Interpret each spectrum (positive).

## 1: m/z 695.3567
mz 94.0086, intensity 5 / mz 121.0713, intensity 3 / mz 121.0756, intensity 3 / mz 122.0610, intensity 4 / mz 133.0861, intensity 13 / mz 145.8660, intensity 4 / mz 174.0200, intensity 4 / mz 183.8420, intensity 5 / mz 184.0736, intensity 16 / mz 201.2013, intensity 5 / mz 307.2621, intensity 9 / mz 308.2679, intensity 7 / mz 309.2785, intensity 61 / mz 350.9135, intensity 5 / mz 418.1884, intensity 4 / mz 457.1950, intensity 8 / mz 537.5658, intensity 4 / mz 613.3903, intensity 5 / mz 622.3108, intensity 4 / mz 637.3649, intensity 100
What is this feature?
Unassigned. Observed at 570 s.

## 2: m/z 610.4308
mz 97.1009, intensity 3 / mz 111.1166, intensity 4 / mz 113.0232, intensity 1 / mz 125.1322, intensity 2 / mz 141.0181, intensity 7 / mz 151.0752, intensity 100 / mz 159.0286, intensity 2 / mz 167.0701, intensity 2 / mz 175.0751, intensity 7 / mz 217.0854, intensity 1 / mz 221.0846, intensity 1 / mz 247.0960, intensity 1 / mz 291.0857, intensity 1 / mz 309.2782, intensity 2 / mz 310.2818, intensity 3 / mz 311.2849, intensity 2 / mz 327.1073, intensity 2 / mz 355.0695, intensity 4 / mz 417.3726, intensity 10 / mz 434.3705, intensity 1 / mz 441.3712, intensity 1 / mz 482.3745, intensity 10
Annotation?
Fragments: 417.3726 C28H49O2+, 151.0752 C9H11O2+. Ion C34H60NO8+, likely [M+NH4]+ of C34H56O8; structure open. Observed at 573 s.
Possible structures for C34H56O8 [M+NH4]+ (probability): Cc1c(OC2OC(C(=O)O)C(O)C(O)C2O)cc2c(c1C)OC(C)(CCCC(C)CCCC(C)CCCC(C)C)CC2 (in silico): 18% | Cc1cc(OC2OC(C(=O)O)C(O)C(O)C2O)c(C)c2c1OC(C)(CCCC(C)CCCC(C)CCCC(C)C)CC2 (in silico): 3% | something else: 79%

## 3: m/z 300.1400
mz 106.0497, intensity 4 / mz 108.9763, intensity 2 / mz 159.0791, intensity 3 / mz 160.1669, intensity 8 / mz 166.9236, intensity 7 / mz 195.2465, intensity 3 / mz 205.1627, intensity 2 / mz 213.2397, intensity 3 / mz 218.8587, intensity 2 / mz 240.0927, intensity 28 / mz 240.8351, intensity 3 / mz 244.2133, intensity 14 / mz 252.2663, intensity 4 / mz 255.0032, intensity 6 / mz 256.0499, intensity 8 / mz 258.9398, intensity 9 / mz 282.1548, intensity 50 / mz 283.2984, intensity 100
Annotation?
No annotation. Observed at 578 s.

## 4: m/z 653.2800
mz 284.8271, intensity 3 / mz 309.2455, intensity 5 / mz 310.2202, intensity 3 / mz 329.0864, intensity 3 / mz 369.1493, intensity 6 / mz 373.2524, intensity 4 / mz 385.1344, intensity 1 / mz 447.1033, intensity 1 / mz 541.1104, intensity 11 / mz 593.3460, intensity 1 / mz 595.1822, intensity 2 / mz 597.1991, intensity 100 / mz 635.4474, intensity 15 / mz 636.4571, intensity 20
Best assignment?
No confident match or formula. Observed at 581 s.

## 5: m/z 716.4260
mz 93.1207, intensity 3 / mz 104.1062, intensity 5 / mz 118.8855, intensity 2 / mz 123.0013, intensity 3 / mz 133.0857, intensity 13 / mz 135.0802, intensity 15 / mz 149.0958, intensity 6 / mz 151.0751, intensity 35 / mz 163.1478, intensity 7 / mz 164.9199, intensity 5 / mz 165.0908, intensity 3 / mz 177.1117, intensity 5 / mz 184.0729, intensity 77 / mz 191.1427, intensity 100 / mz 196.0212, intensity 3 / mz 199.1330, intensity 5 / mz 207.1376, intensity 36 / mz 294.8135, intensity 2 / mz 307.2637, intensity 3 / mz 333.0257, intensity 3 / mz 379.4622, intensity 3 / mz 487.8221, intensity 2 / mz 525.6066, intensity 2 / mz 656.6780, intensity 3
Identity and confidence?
[M+H]+ of PC 32:9, C40H62NO8P (rule-based lipid annotation). Observed at 594 s.

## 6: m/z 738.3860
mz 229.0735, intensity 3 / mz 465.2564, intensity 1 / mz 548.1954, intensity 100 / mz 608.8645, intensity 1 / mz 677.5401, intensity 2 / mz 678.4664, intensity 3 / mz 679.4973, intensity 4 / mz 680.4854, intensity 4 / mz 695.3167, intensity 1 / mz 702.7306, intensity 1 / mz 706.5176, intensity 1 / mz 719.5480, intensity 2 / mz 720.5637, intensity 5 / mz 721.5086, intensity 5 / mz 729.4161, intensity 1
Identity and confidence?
Not annotated. Observed at 626 s.

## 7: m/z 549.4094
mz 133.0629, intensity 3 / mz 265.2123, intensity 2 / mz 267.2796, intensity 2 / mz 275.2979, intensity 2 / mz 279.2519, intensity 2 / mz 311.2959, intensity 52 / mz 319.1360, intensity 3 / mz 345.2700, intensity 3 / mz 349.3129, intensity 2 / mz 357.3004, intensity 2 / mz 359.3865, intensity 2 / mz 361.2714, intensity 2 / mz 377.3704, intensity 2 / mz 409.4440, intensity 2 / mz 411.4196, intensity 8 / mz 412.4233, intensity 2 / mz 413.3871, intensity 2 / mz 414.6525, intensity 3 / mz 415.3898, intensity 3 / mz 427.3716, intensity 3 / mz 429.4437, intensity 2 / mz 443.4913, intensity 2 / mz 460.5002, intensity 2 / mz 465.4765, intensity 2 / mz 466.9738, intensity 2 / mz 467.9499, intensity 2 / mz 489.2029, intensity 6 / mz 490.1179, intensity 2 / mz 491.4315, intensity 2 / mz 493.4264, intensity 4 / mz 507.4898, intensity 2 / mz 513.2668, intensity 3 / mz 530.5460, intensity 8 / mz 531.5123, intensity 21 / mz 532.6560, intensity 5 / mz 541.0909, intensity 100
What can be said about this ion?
No confident match or formula. Observed at 676 s.

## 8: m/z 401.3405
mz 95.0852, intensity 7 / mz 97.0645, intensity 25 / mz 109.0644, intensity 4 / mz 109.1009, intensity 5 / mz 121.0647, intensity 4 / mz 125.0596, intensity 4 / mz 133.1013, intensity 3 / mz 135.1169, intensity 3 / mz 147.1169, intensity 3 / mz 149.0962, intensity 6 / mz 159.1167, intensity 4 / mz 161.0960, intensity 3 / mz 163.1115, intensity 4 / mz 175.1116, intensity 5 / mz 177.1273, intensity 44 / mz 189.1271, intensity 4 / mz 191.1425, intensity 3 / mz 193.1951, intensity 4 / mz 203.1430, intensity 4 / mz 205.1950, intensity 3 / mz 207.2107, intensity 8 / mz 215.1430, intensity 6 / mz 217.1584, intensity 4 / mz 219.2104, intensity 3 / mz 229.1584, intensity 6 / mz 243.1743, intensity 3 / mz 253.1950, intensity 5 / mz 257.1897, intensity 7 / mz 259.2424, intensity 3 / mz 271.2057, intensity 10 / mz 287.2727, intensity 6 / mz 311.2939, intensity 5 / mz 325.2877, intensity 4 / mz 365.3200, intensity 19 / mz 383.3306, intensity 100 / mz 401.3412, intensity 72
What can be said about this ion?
C27H44O2, [M+H]+: 7-alpha-hydroxy-4-cholesten-3-one or an isomer (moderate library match). CC(C)CCCC(C)C1CCC2C3C(O)CC4=CC(=O)CCC4(C)C3CCC12C Could also be 7alpha-Hydroxy-4-cholesten-3-one (CC(C)CCCC(C)C1CCC2C3C(O)C=C4CC(=O)CCC4(C)C3CCC12C). Observed at 685 s.

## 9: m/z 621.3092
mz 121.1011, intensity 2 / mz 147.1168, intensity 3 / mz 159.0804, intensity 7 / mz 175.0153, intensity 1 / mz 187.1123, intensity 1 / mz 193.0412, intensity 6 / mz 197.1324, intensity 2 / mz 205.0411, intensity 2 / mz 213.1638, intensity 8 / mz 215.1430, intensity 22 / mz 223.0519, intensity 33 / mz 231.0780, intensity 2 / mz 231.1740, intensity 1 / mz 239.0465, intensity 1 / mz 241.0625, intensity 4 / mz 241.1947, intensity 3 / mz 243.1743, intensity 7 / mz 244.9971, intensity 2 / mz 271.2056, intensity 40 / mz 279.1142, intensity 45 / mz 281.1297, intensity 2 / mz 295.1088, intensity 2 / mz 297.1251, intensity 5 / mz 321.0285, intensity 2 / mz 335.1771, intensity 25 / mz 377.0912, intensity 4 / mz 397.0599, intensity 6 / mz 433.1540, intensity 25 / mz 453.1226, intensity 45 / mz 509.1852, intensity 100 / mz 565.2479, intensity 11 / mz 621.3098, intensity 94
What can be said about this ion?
Ion C33H51O7P2+, likely [M+H]+ of C33H50O7P2; structure open. Observed at 720 s.
Possible structures for C33H50O7P2 [M+H]+ (probability): CC(C)(C)c1ccc(OP2OCC3(CO2)COP(=O)(Oc2ccc(C(C)(C)C)cc2C(C)(C)C)OC3)c(C(C)(C)C)c1: 30% | CC(C)(C)c1ccc(OP2(=O)OCC3(CO2)COP(=O)(c2ccc(C(C)(C)C)cc2C(C)(C)C)OC3)c(C(C)(C)C)c1 (in silico): 4% | something else: 66%

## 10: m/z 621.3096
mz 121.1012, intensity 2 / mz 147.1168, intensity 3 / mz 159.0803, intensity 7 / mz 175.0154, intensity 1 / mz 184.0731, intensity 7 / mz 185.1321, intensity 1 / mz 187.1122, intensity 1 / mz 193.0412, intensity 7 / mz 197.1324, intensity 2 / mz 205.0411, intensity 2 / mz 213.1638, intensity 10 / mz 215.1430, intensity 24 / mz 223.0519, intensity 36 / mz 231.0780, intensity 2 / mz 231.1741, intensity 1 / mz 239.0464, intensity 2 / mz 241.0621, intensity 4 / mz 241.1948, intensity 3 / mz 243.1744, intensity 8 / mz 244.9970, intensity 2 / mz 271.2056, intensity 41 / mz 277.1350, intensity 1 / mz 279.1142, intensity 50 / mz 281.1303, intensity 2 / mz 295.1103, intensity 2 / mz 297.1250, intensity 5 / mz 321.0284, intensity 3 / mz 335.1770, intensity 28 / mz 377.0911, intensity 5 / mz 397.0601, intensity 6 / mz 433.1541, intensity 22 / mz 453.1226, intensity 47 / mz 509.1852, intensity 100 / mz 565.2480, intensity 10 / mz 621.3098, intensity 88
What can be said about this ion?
Ion C33H51O7P2+, likely [M+H]+ of C33H50O7P2; structure open. Observed at 739 s.
Possible structures for C33H50O7P2 [M+H]+ (probability): CC(C)(C)c1ccc(OP2OCC3(CO2)COP(=O)(Oc2ccc(C(C)(C)C)cc2C(C)(C)C)OC3)c(C(C)(C)C)c1: 30% | CC(C)(C)c1ccc(OP2(=O)OCC3(CO2)COP(=O)(c2ccc(C(C)(C)C)cc2C(C)(C)C)OC3)c(C(C)(C)C)c1 (in silico): 4% | something else: 66%

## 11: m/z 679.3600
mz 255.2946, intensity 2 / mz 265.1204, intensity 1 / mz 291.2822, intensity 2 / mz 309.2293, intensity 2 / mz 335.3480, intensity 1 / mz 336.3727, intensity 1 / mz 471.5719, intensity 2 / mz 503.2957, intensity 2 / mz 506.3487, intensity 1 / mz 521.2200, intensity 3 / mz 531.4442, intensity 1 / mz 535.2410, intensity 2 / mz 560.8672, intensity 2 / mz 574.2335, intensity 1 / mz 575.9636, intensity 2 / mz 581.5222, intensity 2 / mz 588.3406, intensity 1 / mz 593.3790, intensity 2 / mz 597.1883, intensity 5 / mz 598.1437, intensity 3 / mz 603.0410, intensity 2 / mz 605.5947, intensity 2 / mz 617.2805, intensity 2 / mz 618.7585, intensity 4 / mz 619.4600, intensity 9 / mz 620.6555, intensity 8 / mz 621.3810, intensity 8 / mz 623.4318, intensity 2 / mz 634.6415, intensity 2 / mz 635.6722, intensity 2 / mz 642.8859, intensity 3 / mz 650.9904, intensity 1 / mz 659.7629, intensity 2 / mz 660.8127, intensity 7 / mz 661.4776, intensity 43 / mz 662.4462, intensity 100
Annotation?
Unknown. Observed at 777 s.

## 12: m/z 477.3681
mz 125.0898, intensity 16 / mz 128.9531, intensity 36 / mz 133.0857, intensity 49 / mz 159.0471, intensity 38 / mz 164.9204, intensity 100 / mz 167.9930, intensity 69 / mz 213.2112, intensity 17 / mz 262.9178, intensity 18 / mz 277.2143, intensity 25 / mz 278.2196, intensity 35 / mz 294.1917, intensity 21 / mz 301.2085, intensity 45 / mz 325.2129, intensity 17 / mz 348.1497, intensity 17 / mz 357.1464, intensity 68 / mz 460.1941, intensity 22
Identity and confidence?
No confident match or formula. Observed at 778 s.

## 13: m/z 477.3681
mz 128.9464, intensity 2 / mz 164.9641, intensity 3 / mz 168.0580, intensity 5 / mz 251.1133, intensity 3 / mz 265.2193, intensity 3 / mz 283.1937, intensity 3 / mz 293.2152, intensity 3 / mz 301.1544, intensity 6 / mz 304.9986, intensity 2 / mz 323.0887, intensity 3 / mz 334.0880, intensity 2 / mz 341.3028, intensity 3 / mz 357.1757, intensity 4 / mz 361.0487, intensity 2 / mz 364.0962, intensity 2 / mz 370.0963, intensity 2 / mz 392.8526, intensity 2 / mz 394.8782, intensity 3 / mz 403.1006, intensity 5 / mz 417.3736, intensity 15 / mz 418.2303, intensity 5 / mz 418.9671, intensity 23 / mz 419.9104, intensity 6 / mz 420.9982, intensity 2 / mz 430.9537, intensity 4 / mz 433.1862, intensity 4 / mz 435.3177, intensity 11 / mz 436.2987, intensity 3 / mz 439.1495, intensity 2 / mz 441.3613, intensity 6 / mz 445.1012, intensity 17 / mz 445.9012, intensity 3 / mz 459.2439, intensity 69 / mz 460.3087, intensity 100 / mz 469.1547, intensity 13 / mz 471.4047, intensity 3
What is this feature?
Unknown. Observed at 779 s.

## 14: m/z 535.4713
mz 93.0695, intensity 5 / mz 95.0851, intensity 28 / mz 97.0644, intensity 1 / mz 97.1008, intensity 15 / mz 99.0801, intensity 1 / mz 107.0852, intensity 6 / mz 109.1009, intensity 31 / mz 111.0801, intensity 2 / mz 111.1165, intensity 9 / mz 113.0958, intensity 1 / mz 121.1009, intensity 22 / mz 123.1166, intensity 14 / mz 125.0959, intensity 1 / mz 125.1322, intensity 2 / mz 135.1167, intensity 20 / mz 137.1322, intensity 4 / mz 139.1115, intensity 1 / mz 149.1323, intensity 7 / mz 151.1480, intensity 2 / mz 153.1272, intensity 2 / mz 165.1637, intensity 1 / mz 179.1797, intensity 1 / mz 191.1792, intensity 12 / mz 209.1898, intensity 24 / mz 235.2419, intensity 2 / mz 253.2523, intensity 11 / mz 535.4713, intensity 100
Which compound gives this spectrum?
Main product ions: 209.1898 C14H25O+, 121.1009 C9H13+, 109.1009 C8H13+, 95.0851 C7H11+. Composition C34H63O4+; not identified further. Likely class: Glycerolipids. Observed at 831 s.

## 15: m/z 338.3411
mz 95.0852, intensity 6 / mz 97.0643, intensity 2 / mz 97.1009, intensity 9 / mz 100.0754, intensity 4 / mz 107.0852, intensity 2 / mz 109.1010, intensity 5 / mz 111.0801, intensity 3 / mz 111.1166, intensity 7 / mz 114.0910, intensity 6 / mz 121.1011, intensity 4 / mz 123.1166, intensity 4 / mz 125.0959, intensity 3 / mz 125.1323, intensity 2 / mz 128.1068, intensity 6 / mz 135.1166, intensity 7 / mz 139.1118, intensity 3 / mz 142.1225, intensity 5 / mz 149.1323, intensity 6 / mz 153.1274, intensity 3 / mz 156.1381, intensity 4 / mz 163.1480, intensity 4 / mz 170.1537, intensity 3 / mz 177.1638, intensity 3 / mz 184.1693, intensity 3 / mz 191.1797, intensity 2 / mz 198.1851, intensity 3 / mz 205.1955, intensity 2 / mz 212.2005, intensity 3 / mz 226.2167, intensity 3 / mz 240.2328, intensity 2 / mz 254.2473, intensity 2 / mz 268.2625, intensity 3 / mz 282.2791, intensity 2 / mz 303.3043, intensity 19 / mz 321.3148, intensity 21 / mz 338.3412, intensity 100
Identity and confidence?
[M+H]+ of FA 22:1 amide, C22H43NO; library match, given at the level the spectrum supports. The chain is known only by its carbons and double bonds. Observed at 840 s.

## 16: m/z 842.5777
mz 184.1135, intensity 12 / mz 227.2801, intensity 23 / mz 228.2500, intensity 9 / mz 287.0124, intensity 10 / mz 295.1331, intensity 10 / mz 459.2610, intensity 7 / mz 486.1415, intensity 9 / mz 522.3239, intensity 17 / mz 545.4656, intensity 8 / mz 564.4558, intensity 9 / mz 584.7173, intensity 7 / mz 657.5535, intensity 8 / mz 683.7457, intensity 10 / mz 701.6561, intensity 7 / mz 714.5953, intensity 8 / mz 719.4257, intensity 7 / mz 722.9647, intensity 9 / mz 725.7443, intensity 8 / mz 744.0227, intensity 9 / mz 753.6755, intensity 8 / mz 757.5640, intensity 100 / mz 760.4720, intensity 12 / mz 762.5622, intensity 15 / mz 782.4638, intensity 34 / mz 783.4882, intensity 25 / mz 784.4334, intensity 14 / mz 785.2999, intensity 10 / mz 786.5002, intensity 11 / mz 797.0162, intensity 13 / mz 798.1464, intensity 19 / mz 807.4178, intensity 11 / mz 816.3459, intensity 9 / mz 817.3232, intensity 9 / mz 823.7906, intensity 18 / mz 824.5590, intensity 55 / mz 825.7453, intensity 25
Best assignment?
No confident match or formula. Observed at 843 s.

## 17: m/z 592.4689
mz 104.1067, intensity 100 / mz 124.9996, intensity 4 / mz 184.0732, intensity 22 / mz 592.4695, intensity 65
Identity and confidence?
Lipid LPC O-24:1 (C32H66NO6P, [M+H]+); chains and positions are not fixed. Observed at 869 s.

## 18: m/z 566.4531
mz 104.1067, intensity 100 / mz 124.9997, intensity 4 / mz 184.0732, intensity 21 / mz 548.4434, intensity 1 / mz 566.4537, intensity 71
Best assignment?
Main product ions: 184.0732 C5H15NO4P+, 104.1067 C5H14NO+. Composition C30H65NO6P+; not identified further. Likely class: Glycerophospholipids. Observed at 873 s.

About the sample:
Source: Homo sapiens
Acquired on: LTQ Velos ETD
This injection: clinical group: undiagnosed disease network participant (proband or relative); method: LC-MS/MS lipidomics positive mode; material: blood plasma
Title: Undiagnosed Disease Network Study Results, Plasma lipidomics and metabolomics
